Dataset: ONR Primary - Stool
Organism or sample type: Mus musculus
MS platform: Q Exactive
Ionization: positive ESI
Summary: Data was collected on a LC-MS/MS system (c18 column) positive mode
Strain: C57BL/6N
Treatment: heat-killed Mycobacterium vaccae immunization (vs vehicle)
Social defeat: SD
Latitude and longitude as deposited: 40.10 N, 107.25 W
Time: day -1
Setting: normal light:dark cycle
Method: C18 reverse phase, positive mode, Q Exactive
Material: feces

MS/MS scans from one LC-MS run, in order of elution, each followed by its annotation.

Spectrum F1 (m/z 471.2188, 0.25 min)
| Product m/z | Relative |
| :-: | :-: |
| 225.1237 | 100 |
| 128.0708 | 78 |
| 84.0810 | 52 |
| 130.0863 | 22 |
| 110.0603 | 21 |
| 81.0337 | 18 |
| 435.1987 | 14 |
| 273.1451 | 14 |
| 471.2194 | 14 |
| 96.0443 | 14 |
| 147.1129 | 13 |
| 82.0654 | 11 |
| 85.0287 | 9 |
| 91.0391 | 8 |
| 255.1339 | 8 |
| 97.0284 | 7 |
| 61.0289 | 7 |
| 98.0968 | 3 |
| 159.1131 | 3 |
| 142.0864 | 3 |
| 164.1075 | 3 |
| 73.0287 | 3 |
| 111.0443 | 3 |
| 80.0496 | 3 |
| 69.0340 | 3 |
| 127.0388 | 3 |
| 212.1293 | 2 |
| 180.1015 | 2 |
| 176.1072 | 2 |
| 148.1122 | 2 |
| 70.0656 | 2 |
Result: Ion formula C18H35N2O12+; adduct and structure open.
Peak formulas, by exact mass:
  61.0289 C2H5O2+
  81.0337 C5H5O+
  82.0654 C5H8N+
  84.0810 C5H10N+
  85.0287 C4H5O2+
  91.0391 C3H7O3+
  96.0443 C5H6NO+
  97.0284 C5H5O2+
  110.0603 C6H8NO+
  128.0708 C6H10NO2+
  130.0863 C6H12NO2+
  147.1129 C6H15N2O2+
  225.1237 C11H17N2O3+
  255.1339 C12H19N2O4+
  273.1451 C12H21N2O5+ (C6H14O7 lost)
  435.1987 C18H31N2O10+ (2 H2O lost)
  471.2194 C18H35N2O12+ (precursor)

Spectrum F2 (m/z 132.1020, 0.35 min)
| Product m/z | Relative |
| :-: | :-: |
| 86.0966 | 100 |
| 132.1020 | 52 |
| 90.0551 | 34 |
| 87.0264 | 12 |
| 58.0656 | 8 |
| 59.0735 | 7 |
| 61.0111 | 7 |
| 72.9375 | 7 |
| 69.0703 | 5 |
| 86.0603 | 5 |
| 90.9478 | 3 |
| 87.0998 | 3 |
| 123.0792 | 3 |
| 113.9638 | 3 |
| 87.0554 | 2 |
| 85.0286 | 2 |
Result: Ion formula C6H14NO2+; adduct and structure open. Likely class: Carboxylic acids and derivatives. May be an in-source fragment.
Peak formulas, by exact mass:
  58.0656 C3H8N+ (C3H6O2 lost)
  69.0703 C5H9+ (CH5NO2 lost)
  86.0603 C4H8NO+ (C2H6O lost)
  86.0966 C5H12N+ (CH2O2 lost)
  90.0551 C3H8NO2+ (C3H6 lost)
  132.1020 C6H14NO2+ (precursor)

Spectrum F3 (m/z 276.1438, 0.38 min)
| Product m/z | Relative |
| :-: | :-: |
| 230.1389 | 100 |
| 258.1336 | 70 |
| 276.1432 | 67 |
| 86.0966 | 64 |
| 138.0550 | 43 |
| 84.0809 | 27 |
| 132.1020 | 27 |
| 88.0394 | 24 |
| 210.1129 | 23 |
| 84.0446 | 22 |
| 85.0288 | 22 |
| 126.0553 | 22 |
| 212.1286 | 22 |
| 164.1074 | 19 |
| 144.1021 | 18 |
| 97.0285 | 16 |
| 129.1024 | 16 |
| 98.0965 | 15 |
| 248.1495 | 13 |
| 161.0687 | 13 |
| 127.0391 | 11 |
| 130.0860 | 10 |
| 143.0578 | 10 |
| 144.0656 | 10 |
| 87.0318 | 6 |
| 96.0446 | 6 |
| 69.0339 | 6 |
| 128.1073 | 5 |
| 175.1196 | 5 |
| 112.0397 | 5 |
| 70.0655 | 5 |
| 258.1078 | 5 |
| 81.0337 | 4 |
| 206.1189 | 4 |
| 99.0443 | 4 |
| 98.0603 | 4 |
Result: Ion formula C12H22NO6+; adduct and structure open. Likely class: Carboxylic acids and derivatives.
Peak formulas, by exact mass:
  69.0339 C4H5O+
  70.0655 C4H8N+
  81.0337 C5H5O+ (C7H17NO5 lost)
  84.0446 C4H6NO+ (C8H16O5 lost)
  84.0809 C5H10N+ (C7H12O6 lost)
  85.0288 C4H5O2+ (C8H17NO4 lost)
  86.0966 C5H12N+ (C7H10O6 lost)
  88.0394 C3H6NO2+ (C9H16O4 lost)
  96.0446 C5H6NO+ (C7H16O5 lost)
  97.0285 C5H5O2+ (C7H17NO4 lost)
  98.0965 C6H12N+ (C6H10O6 lost)
  99.0443 C5H7O2+ (C7H15NO4 lost)
  112.0397 C5H6NO2+ (C7H16O4 lost)
  126.0553 C6H8NO2+ (C6H14O4 lost)
  127.0391 C6H7O3+ (C6H15NO3 lost)
  128.1073 C7H14NO+ (C5H8O5 lost)
  130.0860 C6H12NO2+ (C6H10O4 lost)
  132.1020 C6H14NO2+ (C6H8O4 lost)
  138.0550 C7H8NO2+ (C5H14O4 lost)
  144.0656 C6H10NO3+ (C6H12O3 lost)
  144.1021 C7H14NO2+ (C5H8O4 lost)
  164.1074 C10H14NO+ (C2H8O5 lost)
  210.1129 C11H16NO3+ (CH6O3 lost)
  212.1286 C11H18NO3+ (CH2O2 + H2O lost)
  230.1389 C11H20NO4+ (CH2O2 lost)
  248.1495 C11H22NO5+ (CO lost)
  258.1336 C12H20NO5+ (H2O lost)
  276.1432 C12H22NO6+ (precursor)

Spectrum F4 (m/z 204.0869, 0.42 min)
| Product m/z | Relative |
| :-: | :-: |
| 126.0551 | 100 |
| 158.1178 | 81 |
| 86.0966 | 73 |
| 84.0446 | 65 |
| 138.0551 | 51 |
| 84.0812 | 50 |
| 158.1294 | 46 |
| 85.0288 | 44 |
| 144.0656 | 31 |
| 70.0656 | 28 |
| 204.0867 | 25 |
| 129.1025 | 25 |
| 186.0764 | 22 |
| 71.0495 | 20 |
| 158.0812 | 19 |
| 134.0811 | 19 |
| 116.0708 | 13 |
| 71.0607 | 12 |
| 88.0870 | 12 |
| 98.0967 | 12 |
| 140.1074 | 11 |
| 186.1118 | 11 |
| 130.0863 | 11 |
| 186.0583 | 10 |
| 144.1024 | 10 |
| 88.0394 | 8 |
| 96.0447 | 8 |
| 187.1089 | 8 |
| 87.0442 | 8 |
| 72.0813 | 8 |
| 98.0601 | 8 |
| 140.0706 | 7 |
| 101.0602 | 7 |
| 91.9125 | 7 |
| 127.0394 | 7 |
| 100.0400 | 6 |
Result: Ion formula C8H14NO5+; adduct and structure open.
Peak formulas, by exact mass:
  70.0656 C4H8N+ (C4H6O5 lost)
  71.0495 C4H7O+ (C4H7NO4 lost)
  72.0813 C4H10N+ (C4H4O5 lost)
  84.0446 C4H6NO+ (C4H8O4 lost)
  84.0812 C5H10N+ (C3H4O5 lost)
  85.0288 C4H5O2+ (C4H9NO3 lost)
  86.0966 C5H12N+ (C3H2O5 lost)
  87.0442 C4H7O2+ (C4H7NO3 lost)
  88.0394 C3H6NO2+ (C5H8O3 lost)
  96.0447 C5H6NO+ (C3H8O4 lost)
  98.0601 C5H8NO+ (C3H6O4 lost)
  98.0967 C6H12N+ (C2H2O5 lost)
  100.0400 C4H6NO2+ (C4H8O3 lost)
  101.0602 C5H9O2+ (C3H5NO3 lost)
  116.0708 C5H10NO2+ (C3H4O3 lost)
  126.0551 C6H8NO2+ (C2H6O3 lost)
  127.0394 C6H7O3+ (C2H7NO2 lost)
  130.0863 C6H12NO2+ (C2H2O3 lost)
  134.0811 C5H12NO3+ (C3H2O2 lost)
  138.0551 C7H8NO2+ (CH6O3 lost)
  140.0706 C7H10NO2+ (CH2O2 + H2O lost)
  144.0656 C6H10NO3+ (C2H4O2 lost)
  158.0812 C7H12NO3+ (CH2O2 lost)
  186.0764 C8H12NO4+ (H2O lost)
  204.0867 C8H14NO5+ (precursor)

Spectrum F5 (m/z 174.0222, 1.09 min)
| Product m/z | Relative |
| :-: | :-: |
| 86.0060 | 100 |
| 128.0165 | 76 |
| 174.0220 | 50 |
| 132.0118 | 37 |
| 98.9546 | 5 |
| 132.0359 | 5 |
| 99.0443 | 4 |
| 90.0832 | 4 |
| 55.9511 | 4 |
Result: C6H8NO3S+; most likely C6H7NO3S as [M+H]+. No structure assigned.
Chance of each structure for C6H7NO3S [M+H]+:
  CC(=O)C1=NC(C(=O)O)CS1 (in silico), p=0.21
  7-oxo-4-thia-1-azabicyclo[3.2.0]heptane-2-carboxylic acid, O=C(O)C1CSC2CC(=O)N21, p=0.07
  not listed, p=0.72
Peak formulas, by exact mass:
  86.0060 C3H4NS+ (C3H4O3 lost)
  99.0443 C5H7O2+ (CHNOS lost)
  128.0165 C5H6NOS+ (CH2O2 lost)
  132.0118 C4H6NO2S+ (C2H2O lost)
  174.0220 C6H8NO3S+ (precursor)

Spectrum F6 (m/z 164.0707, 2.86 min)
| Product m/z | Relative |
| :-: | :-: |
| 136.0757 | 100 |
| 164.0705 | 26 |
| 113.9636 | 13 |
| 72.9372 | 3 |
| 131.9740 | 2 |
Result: C9H10NO2+; most likely C9H9NO2 as [M+H]+. No structure assigned.
Chance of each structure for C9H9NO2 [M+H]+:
  6-methyl-4H-1,2-benzoxazin-3-one, Cc1ccc2c(c1)CC(=O)NO2, p=0.06
  3,4-dihydro-2H-pyrano[3,2-c]pyridine-8-carbaldehyde, O=Cc1cncc2c1OCCC2, p=0.04
  2-methyl-2,3-dihydrofuro[3,2-b]pyridine-6-carbaldehyde, CC1Cc2ncc(C=O)cc2O1, p=0.04
  not listed, p=0.86
Peak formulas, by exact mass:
  136.0757 C8H10NO+ (CO lost)
  164.0705 C9H10NO2+ (precursor)

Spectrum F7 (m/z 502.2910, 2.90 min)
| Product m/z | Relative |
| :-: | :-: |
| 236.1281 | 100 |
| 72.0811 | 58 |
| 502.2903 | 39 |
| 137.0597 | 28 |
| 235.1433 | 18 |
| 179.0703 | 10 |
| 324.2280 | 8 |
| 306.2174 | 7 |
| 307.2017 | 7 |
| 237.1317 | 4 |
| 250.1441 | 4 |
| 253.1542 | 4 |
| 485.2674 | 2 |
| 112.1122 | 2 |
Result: C27H40N3O6+; most likely C27H39N3O6 as [M+H]+. No structure assigned. Likely class: Phenols.
Chance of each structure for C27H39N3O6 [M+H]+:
  COc1cc(CCC(=O)NCCCCNCCCNC(=O)CCc2ccc(O)c(OC)c2)ccc1O (in silico), p=0.16
  COc1ccc(CCC(=O)NCCCCNCCCNC(=O)CCc2ccc(OC)c(O)c2)cc1O (in silico), p=0.03
  not listed, p=0.81
Peak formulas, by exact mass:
  72.0811 C4H10N+
  137.0597 C8H9O2+
  179.0703 C10H11O3+
  235.1433 C13H19N2O2+
  236.1281 C13H18NO3+
  250.1441 C14H20NO3+
  253.1542 C13H21N2O3+
  306.2174 C17H28N3O2+ (C10H12O4 lost)
  307.2017 C17H27N2O3+ (C10H13NO3 lost)
  324.2280 C17H30N3O3+ (C10H10O3 lost)
  502.2903 C27H40N3O6+ (precursor)

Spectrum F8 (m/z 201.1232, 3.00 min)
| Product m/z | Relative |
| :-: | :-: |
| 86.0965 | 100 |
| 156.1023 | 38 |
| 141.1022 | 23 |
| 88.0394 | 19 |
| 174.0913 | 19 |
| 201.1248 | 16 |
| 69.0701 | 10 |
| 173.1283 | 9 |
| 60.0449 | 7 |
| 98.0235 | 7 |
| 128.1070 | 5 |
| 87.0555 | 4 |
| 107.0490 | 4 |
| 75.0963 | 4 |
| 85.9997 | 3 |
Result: Ion formula C9H17N2O3+; adduct and structure open.
Peak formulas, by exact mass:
  60.0449 C2H6NO+ (C7H11NO2 lost)
  69.0701 C5H9+ (C4H8N2O3 lost)
  86.0965 C5H12N+ (C4H5NO3 lost)
  87.0555 C3H7N2O+ (C6H10O2 lost)
  88.0394 C3H6NO2+ (C6H11NO lost)
  98.0235 C4H4NO2+ (C5H13NO lost)
  128.1070 C7H14NO+ (C2H3NO2 lost)
  141.1022 C7H13N2O+ (C2H4O2 lost)
  156.1023 C8H14NO2+ (CH3NO lost)
  173.1283 C8H17N2O2+ (CO lost)
  201.1248 C9H17N2O3+ (precursor)

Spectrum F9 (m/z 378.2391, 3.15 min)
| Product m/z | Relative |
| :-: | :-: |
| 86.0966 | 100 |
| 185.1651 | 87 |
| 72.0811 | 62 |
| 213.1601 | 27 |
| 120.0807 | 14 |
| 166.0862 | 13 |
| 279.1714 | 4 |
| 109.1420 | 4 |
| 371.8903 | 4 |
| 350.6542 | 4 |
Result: C20H32N3O4+; most likely C20H31N3O4 as [M+H]+. No structure assigned. Likely class: Polypeptides.
Chance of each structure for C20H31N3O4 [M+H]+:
  Ile-Val-Phe, CCC(C)C(N)C(=O)NC(C(=O)NC(Cc1ccccc1)C(=O)O)C(C)C, p=0.44
  Leu-Val-Phe, CC(C)CC(N)C(=O)NC(C(=O)NC(Cc1ccccc1)C(=O)O)C(C)C, p=0.04
  Val-Ile-Phe, CCC(C)C(NC(=O)C(N)C(C)C)C(=O)NC(Cc1ccccc1)C(=O)O, p=0.03
  not listed, p=0.49
Peak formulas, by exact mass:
  72.0811 C4H10N+
  86.0966 C5H12N+
  120.0807 C8H10N+
  166.0862 C9H12NO2+
  185.1651 C10H21N2O+ (C10H11NO3 lost)
  213.1601 C11H21N2O2+ (C9H11NO2 lost)
  279.1714 C15H23N2O3+ (C5H9NO lost)

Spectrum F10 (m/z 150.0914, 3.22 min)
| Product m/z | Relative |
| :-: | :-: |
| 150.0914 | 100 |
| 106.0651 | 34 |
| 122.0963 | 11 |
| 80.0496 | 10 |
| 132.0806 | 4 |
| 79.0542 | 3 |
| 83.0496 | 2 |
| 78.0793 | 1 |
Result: Ion formula C9H12NO+; adduct and structure open.
Peak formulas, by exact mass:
  79.0542 C6H7+ (C3H5NO lost)
  80.0496 C5H6N+ (C4H6O lost)
  83.0496 C5H7O+ (C4H5N lost)
  106.0651 C7H8N+ (C2H4O lost)
  122.0963 C8H12N+ (CO lost)
  132.0806 C9H10N+ (H2O lost)
  150.0914 C9H12NO+ (precursor)

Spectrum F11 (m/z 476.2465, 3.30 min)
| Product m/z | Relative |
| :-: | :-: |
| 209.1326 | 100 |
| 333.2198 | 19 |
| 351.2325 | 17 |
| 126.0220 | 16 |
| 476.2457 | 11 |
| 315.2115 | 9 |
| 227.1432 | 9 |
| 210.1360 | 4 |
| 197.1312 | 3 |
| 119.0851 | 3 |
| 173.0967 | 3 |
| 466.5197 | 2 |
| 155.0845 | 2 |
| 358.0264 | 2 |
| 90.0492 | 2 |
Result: Ion formula C26H38NO5S+; adduct and structure open. Likely class: Steroids and steroid derivatives.
Peak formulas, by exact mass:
  126.0220 C2H8NO3S+
  209.1326 C16H17+
  227.1432 C16H19O+
  315.2115 C24H27+ (C2H11NO5S lost)
  351.2325 C24H31O2+ (C2H7NO3S lost)
  476.2457 C26H38NO5S+ (precursor)

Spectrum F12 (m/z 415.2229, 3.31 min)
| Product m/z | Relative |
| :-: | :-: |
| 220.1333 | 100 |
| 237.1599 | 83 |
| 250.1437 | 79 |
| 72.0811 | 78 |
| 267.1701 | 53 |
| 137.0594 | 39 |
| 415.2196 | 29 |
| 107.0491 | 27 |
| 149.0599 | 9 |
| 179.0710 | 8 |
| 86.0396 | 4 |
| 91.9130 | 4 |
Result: C23H31N2O5+; most likely C23H30N2O5 as [M+H]+. No structure assigned. Likely class: Phenols.
Chance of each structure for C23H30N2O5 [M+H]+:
  COc1cc(CCC(=O)NCCCCNC(=O)CCc2ccc(O)cc2)ccc1O (in silico), p=0.20
  not listed, p=0.80
Peak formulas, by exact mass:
  72.0811 C4H10N+
  107.0491 C7H7O+
  137.0594 C8H9O2+
  149.0599 C9H9O2+
  179.0710 C10H11O3+
  220.1333 C13H18NO2+ (C10H13NO3 lost)
  237.1599 C13H21N2O2+ (C10H10O3 lost)
  250.1437 C14H20NO3+ (C9H11NO2 lost)
  267.1701 C14H23N2O3+ (C9H8O2 lost)
  415.2196 C23H31N2O5+ (precursor)

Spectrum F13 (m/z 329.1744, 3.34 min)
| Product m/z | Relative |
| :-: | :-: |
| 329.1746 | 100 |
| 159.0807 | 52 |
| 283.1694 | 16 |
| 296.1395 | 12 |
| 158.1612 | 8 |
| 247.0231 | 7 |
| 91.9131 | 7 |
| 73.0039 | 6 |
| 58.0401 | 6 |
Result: Ion formula C20H25O4+; adduct and structure open.
Chance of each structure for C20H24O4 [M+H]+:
  CC12CCC3c4ccc(O)cc4CCC3C1C(CC(=O)O)CC2=O, p=0.16
  COc1ccc2c(c1)CCC1C2CCC2(C)C(=O)CC(C(=O)O)C12, p=0.12
  CC12CCC3c4ccc(O)cc4CCC3C1CC(CC(=O)O)C2=O, p=0.08
  not listed, p=0.64
Peak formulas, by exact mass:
  159.0807 C11H11O+ (C9H14O3 lost)
  283.1694 C19H23O2+ (CH2O2 lost)
  329.1746 C20H25O4+ (precursor)

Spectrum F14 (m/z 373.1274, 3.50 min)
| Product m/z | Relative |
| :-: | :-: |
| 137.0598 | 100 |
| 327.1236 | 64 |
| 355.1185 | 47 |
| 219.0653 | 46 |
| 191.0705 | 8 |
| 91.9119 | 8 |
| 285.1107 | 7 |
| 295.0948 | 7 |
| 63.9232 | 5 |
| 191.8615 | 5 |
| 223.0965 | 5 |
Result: Ion formula C20H21O7+; adduct and structure open.
Peak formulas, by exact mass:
  137.0598 C8H9O2+
  191.0705 C11H11O3+ (C9H10O4 lost)
  219.0653 C12H11O4+ (C8H10O3 lost)
  223.0965 C12H15O4+ (C8H6O3 lost)
  327.1236 C19H19O5+ (CH2O2 lost)
  355.1185 C20H19O6+ (H2O lost)

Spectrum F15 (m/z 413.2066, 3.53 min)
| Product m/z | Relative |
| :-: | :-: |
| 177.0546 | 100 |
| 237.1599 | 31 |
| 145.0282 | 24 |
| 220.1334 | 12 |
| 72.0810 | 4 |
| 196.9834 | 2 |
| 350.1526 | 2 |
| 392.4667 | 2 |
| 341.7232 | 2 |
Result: C23H29N2O5+; most likely C23H28N2O5 as [M+H]+. No structure assigned. Likely class: Cinnamic acids and derivatives.
Chance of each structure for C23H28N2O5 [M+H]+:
  COc1cc(C=CC(=O)NCCCCNC(=O)CCc2ccc(O)cc2)ccc1O (in silico), p=0.16
  COc1cc(C=CC(=O)N(CCCCN)C(=O)CCc2ccc(O)cc2)ccc1O (in silico), p=0.04
  not listed, p=0.80
Peak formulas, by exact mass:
  145.0282 C9H5O2+
  177.0546 C10H9O3+
  220.1334 C13H18NO2+ (C10H11NO3 lost)
  237.1599 C13H21N2O2+ (C10H8O3 lost)

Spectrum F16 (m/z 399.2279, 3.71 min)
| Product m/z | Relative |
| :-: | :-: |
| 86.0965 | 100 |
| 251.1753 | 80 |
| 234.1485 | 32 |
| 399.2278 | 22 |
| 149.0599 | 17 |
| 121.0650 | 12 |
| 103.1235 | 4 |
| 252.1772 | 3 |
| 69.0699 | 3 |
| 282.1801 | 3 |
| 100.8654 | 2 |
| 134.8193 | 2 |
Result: C23H31N2O4+; most likely C23H30N2O4 as [M+H]+. No structure assigned. Likely class: Phenols.
Peak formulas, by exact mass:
  86.0965 C5H12N+
  121.0650 C8H9O+
  149.0599 C9H9O2+
  234.1485 C14H20NO2+ (C9H11NO2 lost)
  251.1753 C14H23N2O2+ (C9H8O2 lost)
  399.2278 C23H31N2O4+ (precursor)

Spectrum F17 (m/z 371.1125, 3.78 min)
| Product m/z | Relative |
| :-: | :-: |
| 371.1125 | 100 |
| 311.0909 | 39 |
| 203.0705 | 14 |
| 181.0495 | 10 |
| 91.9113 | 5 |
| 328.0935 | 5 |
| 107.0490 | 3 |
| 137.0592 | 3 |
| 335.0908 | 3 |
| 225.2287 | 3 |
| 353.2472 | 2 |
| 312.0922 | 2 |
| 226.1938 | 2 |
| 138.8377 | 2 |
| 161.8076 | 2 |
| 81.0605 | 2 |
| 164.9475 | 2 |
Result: Ion formula C20H19O7+; adduct and structure open.
Peak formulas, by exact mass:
  107.0490 C7H7O+
  137.0592 C8H9O2+
  181.0495 C9H9O4+ (C11H10O3 lost)
  203.0705 C12H11O3+ (C8H8O4 lost)
  311.0909 C18H15O5+ (C2H4O2 lost)
  328.0935 C18H16O6+•
  335.0908 C20H15O5+ (2 H2O lost)
  371.1125 C20H19O7+ (precursor)

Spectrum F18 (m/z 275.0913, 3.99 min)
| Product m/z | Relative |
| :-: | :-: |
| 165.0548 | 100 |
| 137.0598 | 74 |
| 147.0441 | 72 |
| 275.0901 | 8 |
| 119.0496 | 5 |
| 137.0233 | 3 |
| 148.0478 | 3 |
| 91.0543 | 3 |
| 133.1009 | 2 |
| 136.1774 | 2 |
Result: C15H15O5+; most likely C15H14O5 as [M+H]+. No structure assigned. Likely class: Stilbenes.
Chance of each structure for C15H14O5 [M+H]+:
  1,2-bis(3,4-dihydroxyphenyl)propan-1-one, CC(C(=O)c1ccc(O)c(O)c1)c1ccc(O)c(O)c1, p=0.18
  not listed, p=0.82
Peak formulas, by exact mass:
  119.0496 C8H7O+ (C7H8O4 lost)
  137.0598 C8H9O2+ (C7H6O3 lost)
  147.0441 C9H7O2+ (C6H8O3 lost)
  165.0548 C9H9O3+ (C6H6O2 lost)
  275.0901 C15H15O5+ (precursor)
